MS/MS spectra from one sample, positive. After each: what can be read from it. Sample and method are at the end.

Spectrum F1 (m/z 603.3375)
strong (>30%): 227.1282 [C12H19O4+] 415.2331 [C21H35O8+] 397.2227 [C21H33O7+] 189.1129 [C9H17O4+] 125.0965 [C8H13O+]
medium (5-30%): 171.1021 [C9H15O3+] 398.2256 585.3266 [C30H49O11+ (loss of H2O)] 416.2359 153.0915 [C9H13O2+] 228.1319 245.1395 [C12H21O5+] 567.3141 379.2129 [C21H31O6+]
What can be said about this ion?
Ion formula probably C30H51O12+. Observed at 5.8 min.

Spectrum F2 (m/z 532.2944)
strong (>30%): 335.2385 [C24H31O+] 126.0225 [C2H8NO3S+] 478.2630 [C26H40NO5S+ (loss of 3 H2O)] 460.2521 [C26H38NO4S+ (loss of H8O4)] 353.2476 [C24H33O2+] 208.0644 [C7H14NO4S+] 496.2734 [C26H42NO6S+ (loss of 2 H2O)]
medium (5-30%): 317.2267 [C24H29+] 336.2425 479.2663 133.0867 [C6H13O3+] 461.2552 159.1171 [C12H15+] 227.1445 [C16H19O+]
Which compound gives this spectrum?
The ion is C26H46NO8S+. Likely class: Steroids and steroid derivatives. Observed at 3.9 min.

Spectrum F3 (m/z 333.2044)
strong (>30%): 149.0606 [C9H9O2+]
medium (5-30%): 105.0339 [C7H5O+] 150.0635 331.1884
weak (<5%): 333.2032 [precursor] 247.0888 287.1143 106.0380 197.0105
Identity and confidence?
The ion is C18H30NaO4+. Another ion of the same compound would help confirm this. Observed at 6.0 min.

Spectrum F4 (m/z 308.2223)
strong (>30%): 308.2224 [precursor] 290.2118 [C18H28NO2+ (loss of H2O)]
medium (5-30%): 291.2157 262.2172 [C17H28NO+ (loss of CH2O2)] 179.1310 [C11H17NO+•] 136.0763 [C8H10NO+]
weak (<5%): 122.0605 [C7H8NO+] 192.1389 [C12H18NO+] 123.0682 263.2197 178.1234 292.2205 137.0838 107.0875
Annotation?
Ion C18H30NO3+, likely [M+H]+ of C18H29NO3; structure open. Likely class: Pyridines and derivatives. Observed at 4.3 min.

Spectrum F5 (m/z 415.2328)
strong (>30%): 125.0968 [C8H13O+] 227.1284 [C12H19O4+] 97.1021 [C7H13+] 189.1132 [C9H17O4+] 171.1027 [C9H15O3+]
medium (5-30%): 415.2324 [precursor] 83.0867 [C6H11+] 107.0870 [C8H11+] 153.0916 [C9H13O2+] 135.0814 [C9H11O+] 126.0993 98.1044 79.0547 [C6H7+] 261.1096
What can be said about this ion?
The ion is C21H35O8+. Observed at 4.9 min.

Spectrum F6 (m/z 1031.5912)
strong (>30%): 480.2786 498.2888 481.2810 462.2678
medium (5-30%): 516.3004 499.2917 463.2717 482.2820 126.0217 355.2638 [C24H35O2+] 538.2809
weak (<5%): 337.2520 [C16H37N2O3S+] 517.3036 500.2890
Identity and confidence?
The ion is C52H91N2O14S2+. Likely class: Steroids and steroid derivatives. Observed at 4.3 min.

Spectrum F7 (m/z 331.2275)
strong (>30%): 149.0600 [C9H9O2+]
medium (5-30%): 105.0339 [C7H5O+] 185.1328 [C14H17+] 209.1192 [C12H17O3+] 150.0632 131.0873 211.1466 105.0687 95.0880 145.1002 121.1008 [C9H13+] 133.1031 229.1607 [C16H21O+]
weak (<5%): 163.1137
Identity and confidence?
The ion is C21H31O3+. Observed at 4.4 min.
Candidates for C21H30O3 [M+H]+, with the chance of each: Dehydroepiandrosterone acetate, CC(=O)OC1CCC2(C)C(=CCC3C4CCC(=O)C4(C)CCC32)C1: 27%; 16,17-Epoxypregnenolone, CC(=O)C12OC1CC1C3CC=C4CC(O)CCC4(C)C3CCC12C: 9%; CC12CCC(O)CC1=CCC1C2CCC2(C)C1CC1CC(=O)OC12: 7%; something else: 57%

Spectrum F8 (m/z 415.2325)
strong (>30%): 125.0971 [C8H13O+] 227.1289 [C12H19O4+] 97.1025 [C7H13+] 415.2328 [precursor] 189.1125 [C9H17O4+] 171.1018 [C9H15O3+]
medium (5-30%): 107.0856 [C8H11+] 261.1121 147.1196 83.0866 [C6H11+] 145.1013 [C11H13+] 339.2711 135.0793 133.1021 [C10H13+]
Which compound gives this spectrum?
The ion is C21H35O8+. Observed at 4.9 min.

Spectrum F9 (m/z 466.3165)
strong (>30%): 337.2542 [C24H33O+] 412.2870 [C26H38NO3+ (loss of 3 H2O)] 355.2628 [C24H35O2+] 159.1176 [C12H15+] 430.2989 [C26H40NO4+ (loss of 2 H2O)] 161.1333 [C12H17+] 338.2567 261.1084 319.2411 147.1184 [C11H15+]
medium (5-30%): 227.1295 213.1654 [C16H21+] 199.1482 [C15H19+] 413.2894
Best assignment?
Formula C26H43NO6, ion [M+H]+. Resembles glycohyocholic acid (C1CC2C3C(O)C(O)C4CC(O)CCC4(C)C3CCC2(C)C1C(C)CCC(=O)NCC(=O)O) but not peak for peak; possibly an isomer. Observed at 4.6 min.

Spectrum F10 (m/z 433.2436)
strong (>30%): 227.1281 [C12H19O4+] 245.1389 [C12H21O5+] 125.0965 [C8H13O+] 189.1127 [C9H17O4+]
medium (5-30%): 171.1022 [C9H15O3+] 97.1017 [C7H13+] 415.2332 [C21H35O8+ (loss of H2O)] 228.1309 397.2219 [C21H33O7+ (loss of 2 H2O)] 153.0921 [C9H13O2+] 107.0861 [C8H11+] 83.0863 [C6H11+] 246.1416 126.1002
Which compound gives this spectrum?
Ion formula probably C21H37O9+. Observed at 4.9 min.

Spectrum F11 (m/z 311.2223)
strong (>30%): 149.0604 [C9H9O2+] 105.0341 [C7H5O+]
medium (5-30%): 149.0979 107.0861 [C8H11+] 163.1107 125.0973 [C8H13O+] 293.2103 133.1008 [C10H13+] 95.0504 [C6H7O+] 93.0713 119.0862 [C9H11+] 97.1005 121.1010 [C9H13+] 193.1217
Identity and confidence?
The ion is C18H31O4+. Observed at 4.9 min.

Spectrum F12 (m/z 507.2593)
strong (>30%): 313.2174 [C21H29O2+] 331.2278 [C21H31O3+] 295.2056 [C21H27O+] 271.2073 [C19H27O+]
medium (5-30%): 229.1592 [C16H21O+] 269.1903 [C19H25O+] 253.1971 [C19H25+] 314.2219 243.1756 [C17H23O+] 332.2302 211.1492 [C16H19+] 185.1330 [C14H17+] 159.1170 [C12H15+] 255.1761 [C18H23O+]
What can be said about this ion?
Ion C27H39O9+, likely [M+H]+ of C27H38O9; structure open. Likely class: Steroids and steroid derivatives. Observed at 4.4 min.
Candidates for C27H38O9 [M+H]+, with the chance of each: 11-Hydroxyprogesterone 11-glucuronide, CC(=O)C1CCC2C3CCC4=CC(=O)CCC4(C)C3C(OC3OC(C(=O)O)C(O)C(O)C3O)CC12C: 47%; CC(=O)C1(OC2OC(C(=O)O)C(O)C(O)C2O)CCC2C3CCC4=CC(=O)CCC4(C)C3CCC21C (in silico): 3%; something else: 50%

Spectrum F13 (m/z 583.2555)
strong (>30%): 583.2577 [precursor] 297.1244 [C17H17N2O3+] 337.1057 [C18H15N3O4+•]
medium (5-30%): 298.1285 338.1084 523.2158 581.3617 463.1966 299.1352 [C12H19N4O5+] 267.1554 [C10H23N2O6+] 227.1404 [C11H19N2O3+] 581.3031 269.1323 [C21H17+] 580.3476
Identity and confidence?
The ion is C33H35N4O6+. Observed at 5.3 min.

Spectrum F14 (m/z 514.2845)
strong (>30%): 126.0223 [C2H8NO3S+] 371.2587 [C24H35O3+] 353.2487 [C24H33O2+] 335.2382 [C24H31O+] 297.2221 [C21H29O+]
medium (5-30%): 159.1185 337.2535 [C24H33O+] 354.2493 147.1179 [C11H15+] 372.2612 173.1354 462.2695 133.1011 [C10H13+] 315.2319 [C21H31O2+]
What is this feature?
Ion C26H44NO7S+, likely [M+H]+ of C26H43NO7S; structure open. Likely class: Steroids and steroid derivatives. Observed at 4.1 min.
Candidates for C26H43NO7S [M+H]+, with the chance of each: CC(CCC(=O)NCCS(=O)(=O)O)C1CCC2C3C(=O)C(O)C4CC(O)CCC4(C)C3CCC12C (in silico): 12%; 7-oxo-taurodeoxycholate, CC(CCC(=O)NCCS(=O)(=O)O)C1CCC2C3C(=O)CC4CC(O)CCC4(C)C3CC(O)C12C: 5%; something else: 83%

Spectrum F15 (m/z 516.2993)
strong (>30%): 126.0226 [C2H8NO3S+] 337.2532 [C24H33O+] 462.2684 [C26H40NO4S+ (loss of 3 H2O)] 355.2639 [C24H35O2+] 480.2789 [C26H42NO5S+ (loss of 2 H2O)]
medium (5-30%): 159.1175 [C12H15+] 161.1332 [C12H17+] 319.2424 [C24H31+] 463.2716 208.0646 [C7H14NO4S+] 338.2569 199.1484 [C15H19+] 356.2673 481.2823
Best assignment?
The ion is C26H46NO7S+. Observed at 4.2 min.

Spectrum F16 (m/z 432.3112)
strong (>30%): 339.2679 [C24H35O+ (loss of C2H7NO3)] 414.3000 [C26H40NO3+ (loss of H2O)] 149.0603 [C9H9O2+] 321.2581 [C24H33+] 215.1796 [C16H23+] 107.0861 [C8H11+] 161.1325 [C12H17+] 133.1014 [C10H13+] 135.1172 [C10H15+] 149.1335 [C11H17+] 213.1637 [C16H21+] 158.0820 [C7H12NO3+] 121.1013 [C9H13+]
medium (5-30%): 415.3029
Which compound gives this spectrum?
The ion is C26H42NO4+. Likely class: Steroids and steroid derivatives. Observed at 4.8 min.

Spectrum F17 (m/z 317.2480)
strong (>30%): 149.0601 [C9H9O2+] 105.0341 [C7H5O+]
medium (5-30%): 150.0636 159.1161
weak (<5%): 161.1328 281.2266 106.0362
What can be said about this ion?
The ion is C21H33O2+. Observed at 4.2 min.

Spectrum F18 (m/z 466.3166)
strong (>30%): 337.2528 [C24H33O+] 412.2851 [C26H38NO3+ (loss of 3 H2O)] 355.2642 [C24H35O2+] 430.2962 [C26H40NO4+ (loss of 2 H2O)] 319.2416 [C24H31+] 159.1175 [C12H15+] 161.1332 [C12H17+]
medium (5-30%): 338.2568 147.1169 [C11H15+] 158.0823 [C7H12NO3+ (piece *C(C)CCC(=O)NCC(=O)O)] 199.1491 [C15H19+] 413.2879 173.1331 [C13H17+] 320.2448
Identity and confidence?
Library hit: glycohyocholic acid; C26H43NO6; [M+H]+; C(=O)(CCC(C)C1CCC2C3C(O)C(O)C4CC(O)CCC4(C)C3CCC12C)NCC(=O)O. Stereochemistry is not determined. Belongs to Lipids and lipid-like molecules / Steroids and steroid derivatives. Observed at 4.6 min.

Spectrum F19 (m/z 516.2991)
strong (>30%): 126.0225 [C2H8NO3S+] 337.2534 [C24H33O+] 355.2639 [C24H35O2+] 462.2672 [C26H40NO4S+ (loss of 3 H2O)] 480.2787 [C26H42NO5S+ (loss of 2 H2O)]
medium (5-30%): 159.1175 [C12H15+] 161.1331 [C12H17+] 319.2427 [C24H31+] 338.2564 463.2712 208.0644 [C7H14NO4S+] 199.1484 [C15H19+] 356.2678 481.2809
Best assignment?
The ion is C26H46NO7S+. Likely class: Steroids and steroid derivatives. Observed at 4.2 min.

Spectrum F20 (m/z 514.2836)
strong (>30%): 126.0223 [C2H8NO3S+] 462.2678 337.2524 [C24H33O+]
medium (5-30%): 299.2369 355.2625 159.1172 [C12H15+] 480.2798 161.1326 [C12H17+] 353.2476 [C24H33O2+] 460.2517 208.0633 281.2277 199.1487 [C15H19+] 300.2412
Identity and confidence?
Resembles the [M+H-H2O]+ spectrum of taurohyocholic acid (CC(CCC(=O)NCCS(=O)(=O)O)C1CCC2C3C(O)C(O)C4CC(O)CCC4(C)C3CCC12C, m/z 498.2884); the precursor differs by +O. Ion formula C26H44NO7S+. The formula is firmer than the structure. Observed at 4.2 min.

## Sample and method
Organism or sample type: Homo sapiens
Mass spectrometer: maXis
Preparation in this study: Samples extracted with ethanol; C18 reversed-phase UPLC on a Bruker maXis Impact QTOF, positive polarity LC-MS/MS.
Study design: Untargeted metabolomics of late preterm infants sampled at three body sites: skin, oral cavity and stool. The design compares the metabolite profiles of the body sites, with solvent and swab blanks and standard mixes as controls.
Method: C18 RP-UPLC maXis Impact positive mode
Clinical group: healthy late preterm infant
Material: feces
